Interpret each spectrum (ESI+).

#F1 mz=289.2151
289.2144 92 C19H29O2+ precursor
271.2045 10 C19H27O+ (H2O lost)
271.1681 10
243.2096 100 C18H27+ (CH2O2 lost)
243.1770 7
205.1211 8 C13H17O2+ (C6H12 lost)
193.1211 7 C12H17O2+ (C7H12 lost)
187.1476 7 C14H19+ (C5H10O2 lost)
159.1161 11 C12H15+ (C7H14O2 lost)
135.1161 11 C10H15+ (C9H14O2 lost)
Best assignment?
Ion formula C19H29O2+; adduct and structure open. (p = 1.00). Retention 493 s.

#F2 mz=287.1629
287.1632 76 C18H23O3+ precursor
241.1579 16 C17H21O+ (CH2O2 lost)
223.1474 3
185.0954 6 C13H13O+ (C5H10O2 lost)
171.0798 6 C12H11O+ (C6H12O2 lost)
160.0831 5
159.0799 100 C11H11O+ (C7H12O2 lost)
Annotation?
Ion formula C18H23O3+; adduct and structure open. Likely class: Prenol lipids. (p = 1.00). Retention 505 s.

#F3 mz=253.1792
253.1780 100 C15H25O3+ precursor
235.1681 73 C15H23O2+ (H2O lost)
235.1102 32
225.1284 28
225.0907 53
217.1581 95 C15H21O+ (2 H2O lost)
211.1112 28
193.1580 37 C13H21O+ (C2H4O2 lost)
177.1267 34 C12H17O+ (C3H8O2 lost)
175.1475 32 C13H19+ (C2H6O3 lost)
Annotation?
Ion formula C15H25O3+; adduct and structure open. (p = 1.00). Retention 468 s.

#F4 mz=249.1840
249.1843 100 C16H25O2+ precursor
231.1730 40 C16H23O+ (H2O lost)
231.1408 5
221.1883 4 C15H25O+ (CO lost)
221.0956 5
189.1628 11 C14H21+ (C2H4O2 lost)
161.0955 5 C11H13O+ (C5H12O lost)
147.1158 5 C11H15+ (C5H10O2 lost)
133.1003 6 C10H13+ (C6H12O2 lost)
123.0798 12 C8H11O+ (C8H14O lost)
Identity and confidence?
Ion C16H25O2+, likely [M+H]+ of C16H24O2; structure open. (p = 0.81). Retention 481 s.
Ranked candidates for C16H24O2 [M+H]+: CC1=C2CC3CC(CO)C(C)C2(CC1=O)C3(C)C, p=7%; CCC12CCC3=C(C)C(=O)CCC3C1CCC2O, p=3%; C=C1CC2(C)CC3C(C(C)(C)O)CC(C)(C2=O)C13, p=3%; something else, p=87%

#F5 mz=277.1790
277.1781 100 C17H25O3+ precursor
259.1683 4 C17H23O2+ (H2O lost)
231.1734 36 C16H23O+ (CH2O2 lost)
213.1626 9 C16H21+ (CH2O2 + H2O lost)
167.1059 3
158.0028 3
151.0742 2 C9H11O2+ (C8H14O lost)
123.0799 10 C8H11O+ (C9H14O2 lost)
121.1005 3 C9H13+ (C8H12O3 lost)
109.0643 4
Annotation?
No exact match. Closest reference: Steviol, C=C1CC23CCC4C(C)(C(=O)O)CCCC4(C)C2CCC1(O)C3 ([M+H]+ 319.2268), shifted by -42.0470 (-C3H6). Formula C17H24O3, [M+H]+. The scaffold is a hypothesis. Retention 419 s.

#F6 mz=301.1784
301.1785 100 C19H25O3+ precursor
283.1678 2 C19H23O2+ (H2O lost)
255.1734 41 C18H23O+ (CH2O2 lost)
237.1628 2 C18H21+ (CH2O2 + H2O lost)
211.1473 2 C16H19+ (C3H6O3 lost)
191.0696 1
173.0956 2 C12H13O+ (C7H12O2 lost)
143.0850 2 C11H11+ (C8H14O3 lost)
131.0850 21 C10H11+ (C9H14O3 lost)
109.1006 7 C8H13+ (C11H12O3 lost)
Which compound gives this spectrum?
Ion formula C19H25O3+; adduct and structure open. (p = 1.00). Retention 505 s.

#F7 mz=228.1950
228.1950 95 C13H26NO2+ precursor
210.1843 63 C13H24NO+ (H2O lost)
193.1580 48 C13H21O+ (H2O + NH3 lost)
175.1475 100 C13H19+ (2 H2O + NH3 lost)
133.1007 17 C10H13+ (C3H13NO2 lost)
109.1006 53 C8H13+ (C5H13NO2 lost)
97.1006 26 C7H13+ (C6H13NO2 lost)
95.0850 58 C7H11+ (C6H15NO2 lost)
83.0850 24 C6H11+ (C7H15NO2 lost)
81.0694 18 C6H9+ (C7H17NO2 lost)
What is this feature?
Ion formula C13H26NO2+; adduct and structure open. Likely class: Fatty Acyls. (p = 1.00). Retention 431 s.

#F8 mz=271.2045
271.2046 100 C19H27O+ precursor
253.1939 16 C19H25+ (H2O lost)
225.1631 8 C17H21+ (C2H6O lost)
213.1633 8 C16H21+ (C3H6O lost)
211.1469 8 C16H19+ (C3H8O lost)
199.1472 19 C15H19+ (C4H8O lost)
197.1314 15 C15H17+ (C4H10O lost)
185.1316 20 C14H17+ (C5H10O lost)
173.1310 8 C13H17+ (C6H10O lost)
109.1005 12 C8H13+ (C11H14O lost)
Best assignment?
Ion formula C19H27O+; adduct and structure open. (p = 0.99). Retention 497 s.

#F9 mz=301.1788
301.1776 47 C19H25O3+ precursor
283.1682 100 C19H23O2+ (H2O lost)
283.1359 3
265.1574 7 C19H21O+ (2 H2O lost)
255.1737 5 C18H23O+ (CH2O2 lost)
255.1369 7 C17H19O2+ (C2H6O lost)
240.2315 8
231.1010 7 C14H15O3+ (C5H10 lost)
227.1065 4
213.0902 26 C14H13O2+ (C5H12O lost)
Best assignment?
Ion formula C19H25O3+; adduct and structure open. (p = 0.99). Retention 475 s.

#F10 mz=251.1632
251.1631 100 C15H23O3+ precursor
233.1530 8 C15H21O2+ (H2O lost)
215.1425 11 C15H19O+ (2 H2O lost)
205.1582 8 C14H21O+ (CH2O2 lost)
197.1320 3 C15H17+ (3 H2O lost)
191.1423 2 C13H19O+ (C2H4O2 lost)
175.1113 9 C12H15O+ (C3H8O2 lost)
163.1113 3 C11H15O+ (C4H8O2 lost)
157.1006 3 C12H13+ (C3H10O3 lost)
147.1165 3 C11H15+ (C4H8O3 lost)
Which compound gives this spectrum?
Ion C15H23O3+, likely [M+H]+ of C15H22O3; structure open. (p = 0.91). Retention 431 s.

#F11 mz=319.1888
319.1882 100 C19H27O4+ precursor
301.1786 15 C19H25O3+ (H2O lost)
291.1945 22 C18H27O3+ (CO lost)
283.1684 6 C19H23O2+ (2 H2O lost)
273.1839 58 C18H25O2+ (CH2O2 lost)
255.1735 43 C18H23O+ (CH2O2 + H2O lost)
245.1891 14 C17H25O+ (C2H2O3 lost)
237.1631 7 C18H21+ (CH6O4 lost)
227.1786 13 C17H23+ (C2H4O4 lost)
211.1474 10 C16H19+ (C3H8O4 lost)
Best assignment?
Ion formula C19H27O4+; adduct and structure open. (p = 1.00). Retention 441 s.

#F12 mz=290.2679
290.2682 100 C16H36NO3+ precursor
272.2573 1 C16H34NO2+ (H2O lost)
272.1698 1
244.1774 1
242.2471 12 C15H32NO+ (CH4O2 lost)
122.0807 4 C4H12NO3+ (C12H24 lost)
118.0857 1 C5H12NO2+ (C11H24O lost)
74.0599 1 C3H8NO+
What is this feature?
Ion C16H36NO3+, likely [M+H]+ of C16H35NO3; structure open. Likely class: Organonitrogen compounds. (p = 0.77). Retention 450 s.
Ranked candidates for C16H35NO3 [M+H]+: N,N-bis(2-hydroxyethyl)dodecan-1-amine oxide, CCCCCCCCCCCC[N+]([O-])(CCO)CCO, p=46%; something else, p=54%

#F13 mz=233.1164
233.1152 100 C14H17O3+ precursor
215.1785 2
215.1421 5
215.1059 7 C14H15O2+ (H2O lost)
205.0637 3
191.1415 2
191.1060 13 C12H15O2+ (C2H2O lost)
187.1477 2
175.1110 2 C12H15O+ (C2H2O2 lost)
173.1319 3
What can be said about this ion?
Ion formula C14H17O3+; adduct and structure open. (p = 1.00). Retention 515 s.

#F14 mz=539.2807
539.2795 100 C26H44NaO10+ precursor
521.2695 51 C26H42NaO9+ (H2O lost)
449.2493 17 C23H38NaO7+ (C3H6O3 lost)
431.2370 6 C23H36NaO6+ (C3H8O4 lost)
395.1650 6 C18H28NaO8+ (C8H16O2 lost)
351.1749 6 C17H28NaO6+ (C9H16O4 lost)
321.2022 34 C17H30NaO4+
303.1909 4 C17H28NaO3+
195.0982 3 C9H16NaO3+
123.0410 3 C5H8NaO2+
What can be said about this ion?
Ion C26H44NaO10+, likely [M+Na]+ of C26H44O10; structure open. (p = 0.96). Retention 482 s.

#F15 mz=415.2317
415.2302 29 C21H35O8+ precursor
227.1270 27 C12H19O4+ (C9H16O4 lost)
189.1115 100 C9H17O4+
171.1010 25 C9H15O3+
153.0905 11 C9H13O2+
143.1061 11 C8H15O2+
125.0956 94 C8H13O+
107.0851 11 C8H11+
97.1006 41 C7H13+
83.0850 8 C6H11+
Annotation?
Ion formula C21H35O8+; adduct and structure open. (p = 0.96). Retention 416 s.

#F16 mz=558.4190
233.1784 7
175.1322 27 C9H19O3+
135.1010 3
117.0904 100 C6H13O2+
115.0748 9 C6H11O2+
101.0955 3
99.0798 4 C6H11O+
87.0435 3
59.0487 67 C3H7O+
57.0331 5 C3H5O+
Identity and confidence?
C27H56O10, seen as [M+NH4]+; assigned to PPG (9), CC(O)COC(C)COC(C)COC(C)COC(C)COC(C)COC(C)COC(C)COC(C)CO. Likely class: Organooxygen compounds. (p = 0.95). Retention 465 s.
Ranked candidates for C27H56O10 [M+NH4]+: PPG (9), CC(O)COC(C)COC(C)COC(C)COC(C)COC(C)COC(C)COC(C)COC(C)CO, p=95%; something else, p=5%

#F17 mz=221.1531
221.1516 100 C14H21O2+ precursor
215.0481 14
211.0535 12
203.1423 17 C14H19O+ (H2O lost)
201.0330 7
197.0376 8
187.0537 7
163.1115 6 C11H15O+ (C3H6O lost)
161.1318 8 C12H17+ (C2H4O2 lost)
137.0592 10 C8H9O2+ (C6H12 lost)
What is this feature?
Ion formula C14H21O2+; adduct and structure open. (p = 1.00). Retention 469 s.

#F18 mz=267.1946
267.1943 100 C16H27O3+ precursor
249.1841 60 C16H25O2+ (H2O lost)
231.1736 5 C16H23O+ (2 H2O lost)
165.1268 4 C11H17O+ (C5H10O2 lost)
151.1111 5 C10H15O+ (C6H12O2 lost)
147.1164 5 C11H15+ (C5H12O3 lost)
137.0957 16 C9H13O+ (C7H14O2 lost)
123.0801 7 C8H11O+ (C8H16O2 lost)
95.0850 4 C7H11+ (C9H16O3 lost)
85.0655 6
What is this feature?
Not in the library, but it fragments like FA 18:2;O offset by -30.0470 = -C2H6. That gives C16H26O3 ([M+H]+). The link is tentative. Retention 488 s.

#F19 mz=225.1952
225.1951 100 C13H25N2O+ precursor
219.0799 1
197.0951 1
143.1171 2 C7H15N2O+ (piece *NC(=O)NC1CCCCC1)
116.1427 2 C7H18N+ (C6H7NO lost)
100.1114 11 C6H14N+ (piece *NC1CCCCC1)
Annotation?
C13H24N2O, seen as [M+H]+; assigned to Dicyclohexylurea, O=C(NC1CCCCC1)NC1CCCCC1. (p = 0.97). Retention 449 s.
Ranked candidates for C13H24N2O [M+H]+: Dicyclohexylurea, O=C(NC1CCCCC1)NC1CCCCC1, p=97%; something else, p=3%

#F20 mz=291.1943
291.1936 61 C18H27O3+ precursor
273.1838 4 C18H25O2+ (H2O lost)
245.1890 100 C17H25O+ (CH2O2 lost)
227.1786 7 C17H23+ (CH2O2 + H2O lost)
133.1006 7 C10H13+ (C8H14O3 lost)
111.0799 2
Annotation?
Ion formula C18H27O3+; adduct and structure open. (p = 1.00). Retention 517 s.

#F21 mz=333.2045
333.2033 100 C20H29O4+ precursor
315.1939 10 C20H27O3+ (H2O lost)
305.2097 8 C19H29O3+ (CO lost)
287.1992 9 C19H27O2+ (CH2O2 lost)
273.1838 86 C18H25O2+ (C2H4O2 lost)
255.1733 47 C18H23O+ (C2H6O3 lost)
245.1889 25 C17H25O+ (C3H4O3 lost)
237.1627 6 C18H21+ (C2H8O4 lost)
227.1785 13 C17H23+ (C3H6O4 lost)
191.1060 7 C12H15O2+ (C8H14O2 lost)
Which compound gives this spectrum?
Ion formula C20H29O4+; adduct and structure open. (p = 1.00). Retention 517 s.

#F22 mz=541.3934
233.1777 4
175.1322 15 C9H19O3+
135.1016 3
117.0905 82 C6H13O2+
115.0747 11 C6H11O2+
101.0956 3 C6H13O+
99.0798 5 C6H11O+
59.0488 100 C3H7O+
58.8996 2
57.0331 6 C3H5O+
Annotation?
Neutral formula C27H56O10 ([M+H]+); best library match PPG (9), SMILES CC(O)COC(C)COC(C)COC(C)COC(C)COC(C)COC(C)COC(C)COC(C)CO. Compound class: Organic oxygen compounds > Organooxygen compounds. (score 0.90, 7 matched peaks). Retention 468 s.

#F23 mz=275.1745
257.1890 4
182.1169 100 C10H16NO2+ (C6H7N lost)
174.0544 20 C10H8NO2+ (C6H15N lost)
102.1272 6 C6H16N+ (C10H7NO2 lost)
98.0231 52 C4H4NO2+ (C12H19N lost)
85.1007 12 C6H13+ (C10H10N2O2 lost)
Annotation?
Ion C16H23N2O2+, likely [M+H]+ of C16H22N2O2; structure open. Likely class: Benzene and substituted derivatives. (p = 0.97). Retention 511 s.

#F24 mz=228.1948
228.1962 39 C13H26NO2+ precursor
211.1685 17 C13H23O2+ (NH3 lost)
210.1843 56 C13H24NO+ (H2O lost)
193.1581 50 C13H21O+ (H2O + NH3 lost)
175.1475 100 C13H19+ (2 H2O + NH3 lost)
133.1007 19 C10H13+ (C3H13NO2 lost)
109.1006 52 C8H13+ (C5H13NO2 lost)
97.1006 22 C7H13+ (C6H13NO2 lost)
95.0850 54 C7H11+ (C6H15NO2 lost)
83.0850 24 C6H11+ (C7H15NO2 lost)
Which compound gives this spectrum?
Ion formula C13H26NO2+; adduct and structure open. Likely class: Fatty Acyls. (p = 1.00). Retention 494 s.

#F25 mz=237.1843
237.1816 100 C15H25O2+ precursor
219.1735 62 C15H23O+ (H2O lost)
219.1371 36
201.1631 56 C15H21+ (2 H2O lost)
191.1786 21 C14H23+ (CH2O2 lost)
191.1425 15 C13H19O+ (C2H6O lost)
177.1629 22 C13H21+ (C2H4O2 lost)
167.0697 43
161.1320 52 C12H17+ (C3H8O2 lost)
159.1161 21 C12H15+ (C3H10O2 lost)
Best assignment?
Ion formula C15H25O2+; adduct and structure open. (p = 1.00). Retention 421 s.

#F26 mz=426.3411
233.1731 6 C12H25O4+ (C9H23NO3 lost)
175.1323 25 C9H19O3+
159.1372 8 C9H19O2+
135.1011 4 C6H15O3+
117.0905 100 C6H13O2+
115.0753 5 C6H11O2+
101.0955 18 C6H13O+
99.0803 5 C6H11O+
83.0851 4
59.0494 66 C3H7O+
Which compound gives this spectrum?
Ion C21H48NO7+, likely [M+NH4]+ of C21H44O7; structure open. Likely class: Organooxygen compounds. (p = 0.98). Retention 511 s.
Ranked candidates for C21H44O7 [M+NH4]+: CC(O)COC(C)COC(C)COC(C)COC(C)COC(C)COC(C)C (in silico), p=10%; CC(C)OC(C)COC(C)COC(C)COC(C)COC(C)COC(C)CO, p=5%; something else, p=85%

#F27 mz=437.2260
437.2247 100 C18H39NaO8P+ precursor
337.1374 52 C12H27NaO7P+ (C6H12O lost)
321.1422 6 C12H27NaO6P+ (C6H12O2 lost)
237.0491 10 C6H15NaO6P+
221.0542 6 C6H15NaO5P+
219.0387 8 C6H13NaO5P+
203.0436 2 C6H13NaO4P+
164.9920 1
157.0830 8 C6H14NaO3+
146.9811 8 C2H5NaO4P+
What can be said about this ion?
Ion C18H39NaO8P+, likely [M+Na]+ of C18H39O8P; structure open. Likely class: Organic phosphoric acids and derivatives. (p = 0.97). Retention 484 s.
Ranked candidates for C18H39O8P [M+Na]+: bis(2-butoxyethyl) 2-(4-hydroxybutoxy)ethyl phosphate, CCCCOCCOP(=O)(OCCOCCCC)OCCOCCCCO, p=36%; bis(2-butoxyethyl) 2-(3-hydroxybutoxy)ethyl phosphate, CCCCOCCOP(=O)(OCCOCCCC)OCCOCCC(C)O, p=25%; bis(2-butoxyethyl) 2-(2-hydroxybutoxy)ethyl phosphate, CCCCOCCOP(=O)(OCCOCCCC)OCCOCC(O)CC (in silico), p=4%; something else, p=35%

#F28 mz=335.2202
335.2185 100 C20H31O4+ precursor
317.2101 9 C20H29O3+ (H2O lost)
289.2149 14 C19H29O2+ (CH2O2 lost)
271.2047 10 C19H27O+ (CH2O2 + H2O lost)
243.2098 5 C18H27+ (C2H4O4 lost)
201.1631 2 C15H21+ (C5H10O4 lost)
179.1060 13 C11H15O2+ (C9H16O2 lost)
151.1113 3 C10H15O+ (C10H16O3 lost)
133.1007 6 C10H13+
99.0434 3 C5H7O2+
Which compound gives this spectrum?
Ion formula C20H31O4+; adduct and structure open. (p = 1.00). Retention 496 s.

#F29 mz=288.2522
288.2508 25 C16H34NO3+ precursor
270.2419 5 C16H32NO2+ (H2O lost)
243.1733 4
228.2031 4
227.1998 49 C14H27O2+ (C2H7NO lost)
107.0890 2
106.0857 100 C4H12NO2+ (C12H22O lost)
88.0751 61 C4H10NO+
70.0647 3 C4H8N+
What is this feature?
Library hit: Lauryl diethanolamide; C16H33NO3; [M+H]+; CCCCCCCCCCCC(=O)N(CCO)CCO. Branching and double-bond position are not determined by this spectrum. Belongs to Lipids and lipid-like molecules > Fatty Acyls. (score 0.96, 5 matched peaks). Retention 516 s.

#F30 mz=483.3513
233.1788 4
175.1322 18 C9H19O3+
135.1019 3
117.0904 92 C6H13O2+
115.0749 9 C6H11O2+
101.0956 5 C6H13O+
99.0798 4 C6H11O+
59.0487 100 C3H7O+
57.0332 5 C3H5O+
Which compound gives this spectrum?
Putatively PPG (8) (C24H50O9, [M+H]+): CC(O)COC(C)COC(C)COC(C)COC(C)COC(C)COC(C)COC(C)CO. Class: Organic oxygen compounds > Organooxygen compounds. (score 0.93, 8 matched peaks). Retention 428 s.

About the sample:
Source given for the study: environmental samples
Instrument: LTQ Orbitrap Elite
Material: sea spray aerosol on filter
Dataset: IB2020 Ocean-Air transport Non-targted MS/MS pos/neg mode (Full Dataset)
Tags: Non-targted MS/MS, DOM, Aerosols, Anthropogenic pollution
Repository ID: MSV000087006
